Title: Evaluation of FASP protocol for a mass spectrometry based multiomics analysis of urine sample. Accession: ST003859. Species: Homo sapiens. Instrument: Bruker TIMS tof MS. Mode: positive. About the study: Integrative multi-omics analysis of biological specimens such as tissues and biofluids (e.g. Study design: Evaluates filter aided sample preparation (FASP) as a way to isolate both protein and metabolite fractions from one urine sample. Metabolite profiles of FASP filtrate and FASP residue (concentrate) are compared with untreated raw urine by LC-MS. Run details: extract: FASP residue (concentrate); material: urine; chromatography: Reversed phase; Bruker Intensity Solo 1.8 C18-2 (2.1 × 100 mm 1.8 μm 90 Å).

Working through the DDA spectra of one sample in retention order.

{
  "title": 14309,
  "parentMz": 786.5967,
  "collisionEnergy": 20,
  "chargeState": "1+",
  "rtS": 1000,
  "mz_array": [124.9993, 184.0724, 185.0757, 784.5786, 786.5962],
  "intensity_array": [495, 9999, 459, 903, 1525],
  "assignment": ["C2H6O4P+", "C5H15NO4P+", "", "", "precursor"]
}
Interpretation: PC 36:2, C44H84NO8P, [M+H]+; phosphatidylcholine by its class-specific fragments.

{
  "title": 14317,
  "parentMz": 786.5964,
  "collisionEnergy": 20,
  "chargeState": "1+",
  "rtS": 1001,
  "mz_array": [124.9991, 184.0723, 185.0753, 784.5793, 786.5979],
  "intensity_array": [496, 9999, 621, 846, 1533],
  "assignment": ["C2H6O4P+", "C5H15NO4P+", "", "", "precursor"]
}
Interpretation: Lipid: PC 36:2 (C44H84NO8P, [M+H]+).

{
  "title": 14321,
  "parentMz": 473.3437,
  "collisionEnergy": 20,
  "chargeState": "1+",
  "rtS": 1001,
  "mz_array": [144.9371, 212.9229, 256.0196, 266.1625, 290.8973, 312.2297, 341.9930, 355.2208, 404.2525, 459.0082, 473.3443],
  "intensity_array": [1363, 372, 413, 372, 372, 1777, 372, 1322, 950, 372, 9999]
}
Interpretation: Not annotated.

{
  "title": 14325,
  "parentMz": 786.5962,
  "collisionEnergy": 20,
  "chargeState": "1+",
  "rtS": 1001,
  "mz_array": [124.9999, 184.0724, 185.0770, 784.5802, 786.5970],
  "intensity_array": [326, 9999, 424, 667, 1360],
  "assignment": ["", "C5H15NO4P+", "", "", "precursor"]
}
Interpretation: phosphatidylcholine; PC 36:2; C44H84NO8P; [M+H]+.

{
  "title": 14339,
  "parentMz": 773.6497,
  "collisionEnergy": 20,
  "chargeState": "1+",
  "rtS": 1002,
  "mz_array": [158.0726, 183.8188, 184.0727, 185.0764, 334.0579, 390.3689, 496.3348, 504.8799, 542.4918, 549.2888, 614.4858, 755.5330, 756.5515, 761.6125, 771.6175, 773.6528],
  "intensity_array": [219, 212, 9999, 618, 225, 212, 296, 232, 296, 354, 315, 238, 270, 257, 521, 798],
  "assignment": ["", "", "C5H15NO4P+", "", "", "", "", "", "", "", "", "", "", "", "", "precursor"]
}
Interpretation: Lipid SM 39:1;O2 (C44H89N2O6P, [M+H]+); chains and positions are not fixed.

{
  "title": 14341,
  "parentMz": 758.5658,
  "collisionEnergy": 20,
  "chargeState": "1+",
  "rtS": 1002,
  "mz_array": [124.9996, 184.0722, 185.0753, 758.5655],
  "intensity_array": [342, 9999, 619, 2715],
  "assignment": ["", "C5H15NO4P+", "", "precursor"]
}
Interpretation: Lipid: PC 34:2 (C42H80NO8P, [M+H]+). Sum composition; the individual chains are not resolved.

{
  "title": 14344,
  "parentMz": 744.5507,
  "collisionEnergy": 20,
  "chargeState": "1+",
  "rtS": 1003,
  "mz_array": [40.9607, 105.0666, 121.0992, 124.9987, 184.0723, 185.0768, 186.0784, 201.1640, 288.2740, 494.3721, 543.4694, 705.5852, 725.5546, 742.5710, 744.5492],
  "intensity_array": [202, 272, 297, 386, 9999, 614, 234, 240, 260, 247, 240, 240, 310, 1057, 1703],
  "assignment": ["", "", "", "", "C5H15NO4P+", "", "", "", "", "", "", "", "", "", "precursor"]
}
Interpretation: The ion is C41H79NO8P+. Class: Glycerophospholipids.

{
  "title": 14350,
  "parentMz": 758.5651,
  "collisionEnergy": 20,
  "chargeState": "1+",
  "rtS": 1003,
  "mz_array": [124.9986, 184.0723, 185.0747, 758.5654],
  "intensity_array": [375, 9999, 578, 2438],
  "assignment": ["", "C5H15NO4P+", "", "precursor"]
}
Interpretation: Fragments are those of a phosphatidylcholine. Mass fits PC 34:2, C42H80NO8P, as [M+H]+.

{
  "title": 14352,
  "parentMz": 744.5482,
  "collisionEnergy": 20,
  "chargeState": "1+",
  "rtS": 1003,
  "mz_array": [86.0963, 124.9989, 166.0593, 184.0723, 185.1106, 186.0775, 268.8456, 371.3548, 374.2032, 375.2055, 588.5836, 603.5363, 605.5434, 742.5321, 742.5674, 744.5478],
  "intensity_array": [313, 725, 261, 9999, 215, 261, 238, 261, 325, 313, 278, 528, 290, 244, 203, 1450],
  "assignment": ["", "C2H6O4P+", "", "C5H15NO4P+", "", "", "", "", "", "", "", "", "", "", "", "precursor"]
}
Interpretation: The ion is C41H79NO8P+.

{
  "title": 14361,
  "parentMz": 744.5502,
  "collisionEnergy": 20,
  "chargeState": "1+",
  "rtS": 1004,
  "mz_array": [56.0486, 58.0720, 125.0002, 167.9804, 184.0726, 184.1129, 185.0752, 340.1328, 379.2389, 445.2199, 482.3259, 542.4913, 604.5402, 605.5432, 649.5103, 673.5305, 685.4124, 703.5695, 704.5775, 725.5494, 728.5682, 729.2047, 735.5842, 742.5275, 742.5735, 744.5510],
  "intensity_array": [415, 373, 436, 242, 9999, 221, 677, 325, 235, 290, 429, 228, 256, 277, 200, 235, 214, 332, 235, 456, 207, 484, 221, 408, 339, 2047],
  "assignment": ["C3H6N+", "", "C2H6O4P+", "", "C5H15NO4P+", "", "", "", "", "", "", "", "", "", "", "", "", "", "", "", "", "", "", "", "", "precursor"]
}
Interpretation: The ion is C41H79NO8P+.

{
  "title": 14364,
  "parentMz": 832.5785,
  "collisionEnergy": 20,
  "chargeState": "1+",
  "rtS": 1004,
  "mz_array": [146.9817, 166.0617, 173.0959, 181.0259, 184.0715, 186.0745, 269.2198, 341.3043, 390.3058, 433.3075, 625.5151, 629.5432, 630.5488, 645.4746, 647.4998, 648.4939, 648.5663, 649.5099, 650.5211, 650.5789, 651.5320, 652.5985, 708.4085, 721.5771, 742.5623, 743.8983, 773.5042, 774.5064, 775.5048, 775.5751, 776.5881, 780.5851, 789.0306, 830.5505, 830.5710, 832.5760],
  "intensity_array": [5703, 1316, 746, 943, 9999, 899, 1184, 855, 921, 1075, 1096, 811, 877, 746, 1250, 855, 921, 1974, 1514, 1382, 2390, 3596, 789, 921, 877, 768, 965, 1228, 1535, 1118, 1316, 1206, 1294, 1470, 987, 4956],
  "assignment": ["C2H5NaO4P+", "", "C12H13O+", "", "C9H12O4+•", "", "", "C21H41O3+", "", "", "", "C39H74NaO4+", "", "", "", "", "", "", "C37H74NNaO4P+", "", "", "", "", "", "", "", "C43H75NaO8P+", "", "", "", "C44H84NNaO6P+", "", "", "", "", ""]
}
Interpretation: The ion is C46H84NNaO8P+. Class: Glycerophospholipids. This ion alone may not settle the call.

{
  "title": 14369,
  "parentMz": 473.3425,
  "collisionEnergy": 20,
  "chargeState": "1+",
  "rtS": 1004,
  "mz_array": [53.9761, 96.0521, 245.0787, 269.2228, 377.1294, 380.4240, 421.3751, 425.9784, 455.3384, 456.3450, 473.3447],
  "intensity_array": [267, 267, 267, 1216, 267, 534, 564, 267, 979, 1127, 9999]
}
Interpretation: No annotation.
